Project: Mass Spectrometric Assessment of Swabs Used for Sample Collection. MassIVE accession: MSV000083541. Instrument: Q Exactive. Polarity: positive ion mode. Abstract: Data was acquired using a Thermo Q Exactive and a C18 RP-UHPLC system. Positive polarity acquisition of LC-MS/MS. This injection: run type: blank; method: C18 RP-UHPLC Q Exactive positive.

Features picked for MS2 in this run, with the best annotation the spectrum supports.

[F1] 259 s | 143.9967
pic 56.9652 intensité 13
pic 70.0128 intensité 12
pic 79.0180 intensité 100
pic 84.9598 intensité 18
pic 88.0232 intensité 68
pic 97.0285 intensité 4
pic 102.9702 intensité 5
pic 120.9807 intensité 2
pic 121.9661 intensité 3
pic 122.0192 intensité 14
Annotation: Unassigned.

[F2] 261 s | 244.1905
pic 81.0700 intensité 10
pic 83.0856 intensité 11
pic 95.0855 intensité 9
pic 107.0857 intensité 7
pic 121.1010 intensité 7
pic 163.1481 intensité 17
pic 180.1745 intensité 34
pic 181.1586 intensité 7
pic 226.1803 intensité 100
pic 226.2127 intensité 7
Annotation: C13H26NO3+; most likely C13H25NO3 as [M+H]+. No structure assigned. Likely class: Fatty Acyls.
Structure candidates for C13H25NO3 [M+H]+, most likely first: 13-amino-13-oxotridecanoic acid, NC(=O)CCCCCCCCCCCC(=O)O (in silico) 0.21 | not listed 0.79
Assigned peaks: 81.0700: C6H9+ (loss of C7H17NO3) | 83.0856: C6H11+ (loss of C7H15NO3) | 95.0855: C7H11+ (loss of C6H15NO3) | 107.0857: C8H11+ (loss of C5H15NO3) | 121.1010: C9H13+ (loss of C4H13NO3) | 163.1481: C12H19+ (loss of CH7NO3) | 180.1745: C12H22N+ (loss of CH2O2 + H2O) | 181.1586: C12H21O+ (loss of CH5NO2) | 226.1803: C13H24NO2+ (loss of H2O)

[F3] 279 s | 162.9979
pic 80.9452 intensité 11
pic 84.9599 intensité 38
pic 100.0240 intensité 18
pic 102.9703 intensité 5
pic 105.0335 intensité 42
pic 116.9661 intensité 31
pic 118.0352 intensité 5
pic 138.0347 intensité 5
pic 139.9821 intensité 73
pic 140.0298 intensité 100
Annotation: No confident match or formula.

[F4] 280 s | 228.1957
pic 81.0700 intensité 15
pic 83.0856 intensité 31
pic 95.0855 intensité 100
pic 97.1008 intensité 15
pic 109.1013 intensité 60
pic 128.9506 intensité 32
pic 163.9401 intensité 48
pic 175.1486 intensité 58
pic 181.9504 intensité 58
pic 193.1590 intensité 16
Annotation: The ion is C13H26NO2+.
Assigned peaks: 81.0700: C6H9+ (loss of C7H17NO2) | 83.0856: C6H11+ (loss of C7H15NO2) | 95.0855: C7H11+ (loss of C6H15NO2) | 97.1008: C7H13+ (loss of C6H13NO2) | 109.1013: C8H13+ (loss of C5H13NO2) | 175.1486: C13H19+ (loss of 2 H2O + NH3) | 193.1590: C13H21O+ (loss of H2O + NH3)

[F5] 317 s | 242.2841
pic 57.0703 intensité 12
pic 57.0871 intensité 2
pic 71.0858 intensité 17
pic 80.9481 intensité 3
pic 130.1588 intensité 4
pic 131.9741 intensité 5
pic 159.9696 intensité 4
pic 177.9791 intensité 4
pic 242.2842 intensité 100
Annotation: The ion is C16H36N+. Likely class: Organonitrogen compounds.
Assigned peaks: 57.0703: C4H9+ (loss of C12H27N) | 71.0858: C5H11+ (loss of C11H25N) | 130.1588: C8H20N+ (loss of C8H16) | 242.2842: C16H36N+ (precursor)

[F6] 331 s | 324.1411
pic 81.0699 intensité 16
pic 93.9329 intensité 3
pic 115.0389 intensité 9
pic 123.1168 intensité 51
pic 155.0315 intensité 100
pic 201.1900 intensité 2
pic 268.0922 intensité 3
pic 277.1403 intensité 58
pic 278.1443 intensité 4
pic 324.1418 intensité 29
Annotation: C14H23NNaO6+; most likely C14H23NO6 as [M+Na]+. No structure assigned. Likely class: Fatty Acyls.
Assigned peaks: 81.0699: C6H9+ | 115.0389: C5H7O3+ | 123.1168: C9H15+ | 155.0315: C5H8NaO4+ (loss of C9H15NO2) | 324.1418: C14H23NNaO6+ (precursor)

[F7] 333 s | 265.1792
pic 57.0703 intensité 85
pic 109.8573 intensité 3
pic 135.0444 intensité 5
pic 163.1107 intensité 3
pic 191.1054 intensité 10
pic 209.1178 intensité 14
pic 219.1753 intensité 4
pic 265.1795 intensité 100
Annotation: The ion is C16H25O3+.
Assigned peaks: 57.0703: C4H9+ | 135.0444: C8H7O2+ (loss of C8H18O) | 209.1178: C12H17O3+ (loss of C4H8) | 219.1753: C15H23O+ (loss of CH2O2) | 265.1795: C16H25O3+ (precursor)

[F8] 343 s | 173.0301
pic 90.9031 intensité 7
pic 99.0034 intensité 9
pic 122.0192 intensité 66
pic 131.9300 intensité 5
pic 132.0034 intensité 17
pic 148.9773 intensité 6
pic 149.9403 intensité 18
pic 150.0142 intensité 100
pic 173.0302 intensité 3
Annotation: No confident match or formula.

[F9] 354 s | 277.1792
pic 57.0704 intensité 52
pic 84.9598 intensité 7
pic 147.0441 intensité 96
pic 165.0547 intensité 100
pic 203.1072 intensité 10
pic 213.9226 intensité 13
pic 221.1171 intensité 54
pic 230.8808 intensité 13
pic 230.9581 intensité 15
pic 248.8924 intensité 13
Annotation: C17H25O3+; most likely C17H24O3 as [M+H]+. No structure assigned.
Structure candidates for C17H24O3 [M+H]+, most likely first: 3,5-Di-tert-butyl-4-hydroxycinnamic acid, (E)-, CC(C)(C)c1cc(C=CC(=O)O)cc(C(C)(C)C)c1O 0.58 | 6,8-ditert-butyl-2-hydroxy-2,3-dihydrochromen-4-one, CC(C)(C)c1cc2c(c(C(C)(C)C)c1)OC(O)CC2=O 0.04 | not listed 0.38
Assigned peaks: 57.0704: C4H9+ | 147.0441: C9H7O2+ (loss of C8H18O) | 165.0547: C9H9O3+ (loss of C8H16) | 203.1072: C13H15O2+ (loss of C4H10O) | 221.1171: C13H17O3+ (loss of C4H8)

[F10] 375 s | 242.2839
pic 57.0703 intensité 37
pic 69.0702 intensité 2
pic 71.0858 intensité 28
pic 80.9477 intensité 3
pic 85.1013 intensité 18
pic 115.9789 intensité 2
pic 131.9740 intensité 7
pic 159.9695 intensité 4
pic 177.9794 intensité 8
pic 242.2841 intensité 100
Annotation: The ion is C16H36N+. Likely class: Organonitrogen compounds.
Assigned peaks: 57.0703: C4H9+ (loss of C12H27N) | 69.0702: C5H9+ (loss of C11H27N) | 71.0858: C5H11+ (loss of C11H25N) | 85.1013: C6H13+ (loss of C10H23N) | 242.2841: C16H36N+ (precursor)

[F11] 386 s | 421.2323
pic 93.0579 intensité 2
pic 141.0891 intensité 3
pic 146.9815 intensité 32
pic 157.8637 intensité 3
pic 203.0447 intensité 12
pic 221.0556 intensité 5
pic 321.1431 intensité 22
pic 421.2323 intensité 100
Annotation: C18H39NaO7P+; most likely C18H39O7P as [M+Na]+. No structure assigned. Likely class: Organic phosphoric acids and derivatives.
Structure candidates for C18H39O7P [M+Na]+, most likely first: Tri(butoxyethyl)phosphate, CCCCOCCOP(=O)(OCCOCCCC)OCCOCCCC 0.15 | not listed 0.85
Assigned peaks: 141.0891: C6H14NaO2+ | 146.9815: C2H5NaO4P+ | 203.0447: C6H13NaO4P+ | 221.0556: C6H15NaO5P+ | 321.1431: C12H27NaO6P+ (loss of C6H12O) | 421.2323: C18H39NaO7P+ (precursor)

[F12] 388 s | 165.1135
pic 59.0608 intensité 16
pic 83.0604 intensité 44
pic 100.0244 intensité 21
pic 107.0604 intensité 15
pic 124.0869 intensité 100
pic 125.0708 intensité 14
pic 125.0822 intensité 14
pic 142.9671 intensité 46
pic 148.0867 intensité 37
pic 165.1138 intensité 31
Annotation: The ion is C8H13N4+.
Assigned peaks: 59.0608: C2H7N2+ (loss of C6H6N2) | 83.0604: C4H7N2+ (loss of C4H6N2) | 107.0604: C6H7N2+ (loss of C2H6N2) | 124.0869: C6H10N3+ (loss of C2H3N) | 125.0822: C5H9N4+ (loss of C3H4) | 148.0867: C8H10N3+ (loss of NH3) | 165.1138: C8H13N4+ (precursor)

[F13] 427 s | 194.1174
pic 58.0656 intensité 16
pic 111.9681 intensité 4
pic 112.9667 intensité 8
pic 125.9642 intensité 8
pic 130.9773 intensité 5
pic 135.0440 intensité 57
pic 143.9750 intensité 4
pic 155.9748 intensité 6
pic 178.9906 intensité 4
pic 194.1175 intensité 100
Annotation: The ion is C11H16NO2+.
Assigned peaks: 58.0656: C3H8N+ (loss of C8H8O2) | 135.0440: C8H7O2+ (loss of C3H9N) | 194.1175: C11H16NO2+ (precursor)

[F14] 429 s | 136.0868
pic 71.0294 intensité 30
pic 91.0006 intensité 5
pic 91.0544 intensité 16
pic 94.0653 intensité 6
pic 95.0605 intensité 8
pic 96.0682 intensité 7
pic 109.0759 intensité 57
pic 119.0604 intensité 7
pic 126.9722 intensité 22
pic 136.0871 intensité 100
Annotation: The ion is C7H10N3+.
Assigned peaks: 94.0653: C6H8N+ (loss of CH2N2) | 95.0605: C5H7N2+ (loss of C2H3N) | 109.0759: C6H9N2+ (loss of HCN) | 119.0604: C7H7N2+ (loss of NH3) | 136.0871: C7H10N3+ (precursor)

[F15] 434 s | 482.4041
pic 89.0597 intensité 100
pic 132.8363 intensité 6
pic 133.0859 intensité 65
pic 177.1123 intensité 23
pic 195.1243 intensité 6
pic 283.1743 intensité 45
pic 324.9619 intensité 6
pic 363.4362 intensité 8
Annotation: C25H56NO7+; most likely C25H52O7 as [M+NH4]+. No structure assigned. Likely class: Organooxygen compounds.
Structure candidates for C25H52O7 [M+NH4]+, most likely first: CCCCCCCCCCCCCOCCOCCOCCOCCOCCOCCO 0.28 | CCCCCCCCCCCC(C)OCCOCCOCCOCCOCCOCCO (in silico) 0.06 | not listed 0.66
Assigned peaks: 283.1743: C12H27O7+ (loss of C13H29N)

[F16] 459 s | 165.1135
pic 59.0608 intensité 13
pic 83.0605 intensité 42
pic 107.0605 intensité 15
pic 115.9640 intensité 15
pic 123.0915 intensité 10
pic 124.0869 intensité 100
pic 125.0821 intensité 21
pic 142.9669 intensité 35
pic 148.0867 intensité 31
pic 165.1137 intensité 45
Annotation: The ion is C8H13N4+.
Assigned peaks: 59.0608: C2H7N2+ (loss of C6H6N2) | 83.0605: C4H7N2+ (loss of C4H6N2) | 107.0605: C6H7N2+ (loss of C2H6N2) | 123.0915: C7H11N2+ (loss of CH2N2) | 124.0869: C6H10N3+ (loss of C2H3N) | 125.0821: C5H9N4+ (loss of C3H4) | 148.0867: C8H10N3+ (loss of NH3) | 165.1137: C8H13N4+ (precursor)

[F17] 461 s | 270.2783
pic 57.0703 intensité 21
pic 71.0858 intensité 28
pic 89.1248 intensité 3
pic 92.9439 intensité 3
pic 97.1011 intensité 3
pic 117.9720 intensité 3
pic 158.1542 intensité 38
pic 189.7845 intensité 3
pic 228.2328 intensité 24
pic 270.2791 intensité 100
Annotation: C17H36NO+; most likely C17H35NO as [M+H]+. No structure assigned.
Structure candidates for C17H35NO [M+H]+, most likely first: N,N-bis(2-ethylhexyl)formamide, CCCCC(CC)CN(C=O)CC(CC)CCCC 0.28 | N,N-dioctylformamide, CCCCCCCCN(C=O)CCCCCCCC 0.06 | N-octylnonanamide, CCCCCCCCNC(=O)CCCCCCCC 0.04 | not listed 0.62
Assigned peaks: 57.0703: C4H9+ | 71.0858: C5H11+ (loss of C12H25NO) | 97.1011: C7H13+ (loss of C10H23NO) | 158.1542: C9H20NO+ (loss of C8H16) | 228.2328: C14H30NO+ (loss of C3H6) | 270.2791: C17H36NO+ (precursor)

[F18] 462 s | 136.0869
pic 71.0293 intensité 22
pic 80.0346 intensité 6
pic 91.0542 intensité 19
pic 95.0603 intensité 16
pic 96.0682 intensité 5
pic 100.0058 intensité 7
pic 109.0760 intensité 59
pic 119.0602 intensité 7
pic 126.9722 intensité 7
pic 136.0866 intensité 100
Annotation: The ion is C7H10N3+.
Assigned peaks: 95.0603: C5H7N2+ (loss of C2H3N) | 109.0760: C6H9N2+ (loss of HCN) | 119.0602: C7H7N2+ (loss of NH3) | 136.0866: C7H10N3+ (precursor)

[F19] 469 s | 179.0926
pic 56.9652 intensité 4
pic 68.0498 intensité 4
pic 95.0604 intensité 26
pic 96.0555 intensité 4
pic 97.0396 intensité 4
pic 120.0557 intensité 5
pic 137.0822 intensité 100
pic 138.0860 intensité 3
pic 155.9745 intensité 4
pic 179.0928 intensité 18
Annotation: The ion is C8H11N4O+.
Assigned peaks: 68.0498: C4H6N+ (loss of C4H5N3O) | 95.0604: C5H7N2+ (loss of C3H4N2O) | 96.0555: C4H6N3+ (loss of C4H5NO) | 97.0396: C4H5N2O+ (loss of C4H6N2) | 120.0557: C6H6N3+ (loss of C2H5NO) | 137.0822: C6H9N4+ (loss of C2H2O) | 179.0928: C8H11N4O+ (precursor)

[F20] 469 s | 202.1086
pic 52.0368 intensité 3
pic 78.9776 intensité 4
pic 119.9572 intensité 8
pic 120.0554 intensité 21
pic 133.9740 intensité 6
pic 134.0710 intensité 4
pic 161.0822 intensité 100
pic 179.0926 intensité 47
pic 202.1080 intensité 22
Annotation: The ion is C10H12N5+.
Assigned peaks: 120.0554: C6H6N3+ (loss of C4H6N2) | 161.0822: C8H9N4+ (loss of C2H3N) | 202.1080: C10H12N5+ (precursor)

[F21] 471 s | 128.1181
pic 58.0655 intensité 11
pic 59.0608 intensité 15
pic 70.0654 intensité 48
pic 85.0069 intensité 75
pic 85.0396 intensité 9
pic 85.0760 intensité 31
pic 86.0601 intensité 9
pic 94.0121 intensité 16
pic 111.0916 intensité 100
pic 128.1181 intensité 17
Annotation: The ion is C6H14N3+.
Structure candidates for C6H13N3 [M+H]+, most likely first: 3-(3-aminopropylamino)propanenitrile, N#CCCNCCCN 0.22 | (2-methyl-1,4,5,6-tetrahydropyrimidin-6-yl)methanamine, CC1=NCCC(CN)N1 0.04 | not listed 0.74
Assigned peaks: 58.0655: C3H8N+ (loss of C3H6N2) | 59.0608: C2H7N2+ (loss of C4H7N) | 70.0654: C4H8N+ (loss of C2H6N2) | 85.0760: C4H9N2+ (loss of C2H5N) | 111.0916: C6H11N2+ (loss of NH3) | 128.1181: C6H14N3+ (precursor)

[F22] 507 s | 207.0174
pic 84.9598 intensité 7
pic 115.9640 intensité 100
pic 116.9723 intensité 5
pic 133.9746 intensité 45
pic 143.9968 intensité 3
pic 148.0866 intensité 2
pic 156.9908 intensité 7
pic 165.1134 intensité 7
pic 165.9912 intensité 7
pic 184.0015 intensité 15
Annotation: No annotation.

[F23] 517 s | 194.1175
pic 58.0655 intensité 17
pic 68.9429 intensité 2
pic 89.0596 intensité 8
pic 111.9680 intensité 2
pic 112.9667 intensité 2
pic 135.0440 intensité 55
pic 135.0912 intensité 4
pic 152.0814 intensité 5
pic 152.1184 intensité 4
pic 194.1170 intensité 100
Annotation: The ion is C11H16NO2+.
Structure candidates for C11H16NO2 [M]+, most likely first: (4-carboxyphenyl)methyl-trimethylazanium, C[N+](C)(C)Cc1ccc(C(=O)O)cc1 0.41 | not listed 0.59
Assigned peaks: 58.0655: C3H8N+ (loss of C8H8O2) | 135.0440: C8H7O2+ (loss of C3H9N) | 194.1170: C11H16NO2+ (precursor)

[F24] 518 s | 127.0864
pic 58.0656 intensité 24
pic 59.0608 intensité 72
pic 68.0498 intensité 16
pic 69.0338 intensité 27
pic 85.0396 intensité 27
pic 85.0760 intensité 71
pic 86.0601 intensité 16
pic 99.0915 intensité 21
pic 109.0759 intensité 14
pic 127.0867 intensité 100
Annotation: The ion is C6H11N2O+.
Assigned peaks: 58.0656: C3H8N+ (loss of C3H3NO) | 59.0608: C2H7N2+ (loss of C4H4O) | 68.0498: C4H6N+ (loss of C2H5NO) | 69.0338: C4H5O+ (loss of C2H6N2) | 85.0396: C3H5N2O+ (loss of C3H6) | 85.0760: C4H9N2+ (loss of C2H2O) | 86.0601: C4H8NO+ (loss of C2H3N) | 99.0915: C5H11N2+ (loss of CO) | 109.0759: C6H9N2+ (loss of H2O) | 127.0867: C6H11N2O+ (precursor)

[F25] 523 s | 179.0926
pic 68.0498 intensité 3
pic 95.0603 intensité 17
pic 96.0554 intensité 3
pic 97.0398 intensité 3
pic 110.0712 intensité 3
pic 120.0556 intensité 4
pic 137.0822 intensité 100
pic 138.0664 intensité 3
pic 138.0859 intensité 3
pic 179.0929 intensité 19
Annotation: The ion is C8H11N4O+.
Assigned peaks: 95.0603: C5H7N2+ (loss of C3H4N2O) | 137.0822: C6H9N4+ (loss of C2H2O) | 179.0929: C8H11N4O+ (precursor)

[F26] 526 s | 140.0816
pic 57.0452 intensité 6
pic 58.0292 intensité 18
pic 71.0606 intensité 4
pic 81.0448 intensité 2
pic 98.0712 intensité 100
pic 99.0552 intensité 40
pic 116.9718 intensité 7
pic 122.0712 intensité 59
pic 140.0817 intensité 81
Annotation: The ion is C6H10N3O+. Likely class: Organonitrogen compounds.
Assigned peaks: 57.0452: C2H5N2+ (loss of C4H5NO) | 58.0292: C2H4NO+ (loss of C4H6N2) | 98.0712: C4H8N3+ (loss of C2H2O) | 99.0552: C4H7N2O+ (loss of C2H3N) | 122.0712: C6H8N3+ (loss of H2O) | 140.0817: C6H10N3O+ (precursor)

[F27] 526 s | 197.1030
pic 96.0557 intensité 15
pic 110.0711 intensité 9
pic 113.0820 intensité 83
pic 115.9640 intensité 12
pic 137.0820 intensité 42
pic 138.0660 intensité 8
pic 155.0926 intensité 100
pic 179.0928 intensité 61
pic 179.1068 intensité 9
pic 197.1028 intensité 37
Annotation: C8H13N4O2+; most likely C8H12N4O2 as [M+H]+. No structure assigned.
Assigned peaks: 96.0557: C4H6N3+ (loss of C4H7NO2) | 110.0711: C5H8N3+ (loss of C3H5NO2) | 113.0820: C4H9N4+ (loss of C4H4O2) | 137.0820: C6H9N4+ (loss of C2H4O2) | 138.0660: C6H8N3O+ (loss of C2H5NO) | 155.0926: C6H11N4O+ (loss of C2H2O) | 179.0928: C8H11N4O+ (loss of H2O) | 197.1028: C8H13N4O2+ (precursor)

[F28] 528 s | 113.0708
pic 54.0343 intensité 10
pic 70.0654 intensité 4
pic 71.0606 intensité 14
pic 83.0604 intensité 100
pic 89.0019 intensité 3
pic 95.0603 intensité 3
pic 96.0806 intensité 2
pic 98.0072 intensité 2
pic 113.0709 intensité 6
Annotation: The ion is C5H9N2O+.
Structure candidates for C5H8N2O [M+H]+, most likely first: 2H-pyrimidin-1-ylmethanol, OCN1C=CC=NC1 0.17 | N#CCCN1COC1 (in silico) 0.03 | not listed 0.80
Assigned peaks: 54.0343: C3H4N+ (loss of C2H5NO) | 71.0606: C3H7N2+ (loss of C2H2O) | 83.0604: C4H7N2+ (loss of CH2O) | 113.0709: C5H9N2O+ (precursor)

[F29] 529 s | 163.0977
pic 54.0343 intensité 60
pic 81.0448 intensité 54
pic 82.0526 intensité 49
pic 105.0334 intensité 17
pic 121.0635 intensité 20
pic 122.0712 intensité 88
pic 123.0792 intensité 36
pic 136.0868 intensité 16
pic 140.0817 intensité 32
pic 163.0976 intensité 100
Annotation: The ion is C8H11N4+.
Assigned peaks: 54.0343: C3H4N+ (loss of C5H7N3) | 81.0448: C4H5N2+ (loss of C4H6N2) | 121.0635: C6H7N3+• | 122.0712: C6H8N3+ (loss of C2H3N) | 123.0792: C6H9N3+• | 136.0868: C7H10N3+ (loss of HCN) | 163.0976: C8H11N4+ (precursor)

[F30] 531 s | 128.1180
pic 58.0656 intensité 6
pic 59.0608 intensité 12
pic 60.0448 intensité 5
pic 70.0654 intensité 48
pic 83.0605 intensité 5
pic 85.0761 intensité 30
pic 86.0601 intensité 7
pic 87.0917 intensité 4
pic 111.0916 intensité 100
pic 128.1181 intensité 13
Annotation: The ion is C6H14N3+.
Assigned peaks: 58.0656: C3H8N+ (loss of C3H6N2) | 59.0608: C2H7N2+ (loss of C4H7N) | 70.0654: C4H8N+ (loss of C2H6N2) | 83.0605: C4H7N2+ (loss of C2H7N) | 85.0761: C4H9N2+ (loss of C2H5N) | 87.0917: C4H11N2+ (loss of C2H3N) | 111.0916: C6H11N2+ (loss of NH3) | 128.1181: C6H14N3+ (precursor)

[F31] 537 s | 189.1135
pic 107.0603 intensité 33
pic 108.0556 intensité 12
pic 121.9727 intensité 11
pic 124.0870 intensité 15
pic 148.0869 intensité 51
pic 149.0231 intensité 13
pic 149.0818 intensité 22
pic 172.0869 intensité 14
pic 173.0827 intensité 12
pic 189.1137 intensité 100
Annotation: The ion is C10H13N4+.
Assigned peaks: 107.0603: C6H7N2+ (loss of C4H6N2) | 108.0556: C5H6N3+ (loss of C5H7N) | 124.0870: C6H10N3+ (loss of C4H3N) | 148.0869: C8H10N3+ (loss of C2H3N) | 149.0818: C7H9N4+ (loss of C3H4) | 172.0869: C10H10N3+ (loss of NH3) | 173.0827: C9H9N4+ (loss of CH4) | 189.1137: C10H13N4+ (precursor)

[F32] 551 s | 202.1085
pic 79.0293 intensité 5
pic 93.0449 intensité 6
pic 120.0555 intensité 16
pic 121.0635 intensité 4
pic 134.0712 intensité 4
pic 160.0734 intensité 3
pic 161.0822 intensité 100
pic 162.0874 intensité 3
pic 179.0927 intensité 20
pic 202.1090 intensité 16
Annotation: The ion is C10H12N5+.
Assigned peaks: 79.0293: C4H3N2+ (loss of C6H9N3) | 93.0449: C5H5N2+ (loss of C5H7N3) | 120.0555: C6H6N3+ (loss of C4H6N2) | 161.0822: C8H9N4+ (loss of C2H3N) | 202.1090: C10H12N5+ (precursor)

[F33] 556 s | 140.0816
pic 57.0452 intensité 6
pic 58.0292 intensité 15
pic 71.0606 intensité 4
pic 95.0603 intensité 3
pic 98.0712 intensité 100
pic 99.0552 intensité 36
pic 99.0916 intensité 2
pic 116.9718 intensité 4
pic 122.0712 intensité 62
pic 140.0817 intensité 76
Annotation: The ion is C6H10N3O+. Likely class: Organonitrogen compounds.
Assigned peaks: 57.0452: C2H5N2+ (loss of C4H5NO) | 58.0292: C2H4NO+ (loss of C4H6N2) | 98.0712: C4H8N3+ (loss of C2H2O) | 99.0552: C4H7N2O+ (loss of C2H3N) | 122.0712: C6H8N3+ (loss of H2O) | 140.0817: C6H10N3O+ (precursor)

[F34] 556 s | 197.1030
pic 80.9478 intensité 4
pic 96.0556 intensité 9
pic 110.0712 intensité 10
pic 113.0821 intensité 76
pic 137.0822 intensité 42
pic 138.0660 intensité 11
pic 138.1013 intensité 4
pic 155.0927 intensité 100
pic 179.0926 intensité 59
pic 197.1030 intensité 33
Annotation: C8H13N4O2+; most likely C8H12N4O2 as [M+H]+. No structure assigned.
Assigned peaks: 96.0556: C4H6N3+ (loss of C4H7NO2) | 110.0712: C5H8N3+ (loss of C3H5NO2) | 113.0821: C4H9N4+ (loss of C4H4O2) | 137.0822: C6H9N4+ (loss of C2H4O2) | 138.0660: C6H8N3O+ (loss of C2H5NO) | 155.0927: C6H11N4O+ (loss of C2H2O) | 179.0926: C8H11N4O+ (loss of H2O) | 197.1030: C8H13N4O2+ (precursor)

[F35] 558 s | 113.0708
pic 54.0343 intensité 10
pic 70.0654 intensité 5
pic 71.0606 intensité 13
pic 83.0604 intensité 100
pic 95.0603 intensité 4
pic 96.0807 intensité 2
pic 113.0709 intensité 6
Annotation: The ion is C5H9N2O+.
Structure candidates for C5H8N2O [M+H]+, most likely first: 2H-pyrimidin-1-ylmethanol, OCN1C=CC=NC1 0.17 | N#CCCN1COC1 (in silico) 0.03 | not listed 0.80
Assigned peaks: 54.0343: C3H4N+ (loss of C2H5NO) | 70.0654: C4H8N+ (loss of HNCO) | 71.0606: C3H7N2+ (loss of C2H2O) | 83.0604: C4H7N2+ (loss of CH2O) | 113.0709: C5H9N2O+ (precursor)

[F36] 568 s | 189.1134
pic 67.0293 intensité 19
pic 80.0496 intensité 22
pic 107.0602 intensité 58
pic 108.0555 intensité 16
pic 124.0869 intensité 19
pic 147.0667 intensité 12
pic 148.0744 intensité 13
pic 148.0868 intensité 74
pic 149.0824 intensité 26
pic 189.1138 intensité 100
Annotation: The ion is C10H13N4+.
Assigned peaks: 67.0293: C3H3N2+ (loss of C7H10N2) | 80.0496: C5H6N+ (loss of C5H7N3) | 107.0602: C6H7N2+ (loss of C4H6N2) | 108.0555: C5H6N3+ (loss of C5H7N) | 124.0869: C6H10N3+ (loss of C4H3N) | 147.0667: C7H7N4+ (loss of C3H6) | 148.0744: C7H8N4+• | 148.0868: C8H10N3+ (loss of C2H3N) | 149.0824: C7H9N4+ (loss of C3H4) | 189.1138: C10H13N4+ (precursor)
